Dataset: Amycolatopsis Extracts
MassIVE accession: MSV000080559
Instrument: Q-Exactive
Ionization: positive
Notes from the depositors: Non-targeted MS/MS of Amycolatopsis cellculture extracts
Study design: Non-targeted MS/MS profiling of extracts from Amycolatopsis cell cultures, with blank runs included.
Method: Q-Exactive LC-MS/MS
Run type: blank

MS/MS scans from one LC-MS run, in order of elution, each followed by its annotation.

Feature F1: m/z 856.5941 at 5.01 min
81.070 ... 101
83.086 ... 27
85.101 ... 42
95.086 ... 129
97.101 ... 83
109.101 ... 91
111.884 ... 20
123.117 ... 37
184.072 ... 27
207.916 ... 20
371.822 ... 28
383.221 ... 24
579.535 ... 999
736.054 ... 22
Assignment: Level 3: PI 34:0 | C43H83O13P | [M+NH4]+. Only the total of carbons and double bonds is known.
Peak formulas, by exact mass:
81.070 = C6H9+
85.101 = C6H13+
95.086 = C7H11+
97.101 = C7H13+
109.101 = C8H13+
579.535 = C37H71O4+

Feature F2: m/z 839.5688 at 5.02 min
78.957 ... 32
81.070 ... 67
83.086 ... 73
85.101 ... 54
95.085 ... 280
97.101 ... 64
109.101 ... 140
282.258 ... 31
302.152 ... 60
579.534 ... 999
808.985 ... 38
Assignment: [M+H]+ of PI 34:0, C43H83O13P.
Peak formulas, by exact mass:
81.070 = C6H9+
83.086 = C6H11+
85.101 = C6H13+
95.085 = C7H11+
97.101 = C7H13+
109.101 = C8H13+
579.534 = C37H71O4+

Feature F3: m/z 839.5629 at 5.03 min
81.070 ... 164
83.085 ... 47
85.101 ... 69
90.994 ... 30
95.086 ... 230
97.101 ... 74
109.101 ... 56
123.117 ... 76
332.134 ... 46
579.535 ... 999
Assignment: [M+H]+ of PI 34:0, C43H83O13P.
Peak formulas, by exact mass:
81.070 = C6H9+
83.085 = C6H11+
85.101 = C6H13+
95.086 = C7H11+
97.101 = C7H13+
109.101 = C8H13+
123.117 = C9H15+
579.535 = C37H71O4+
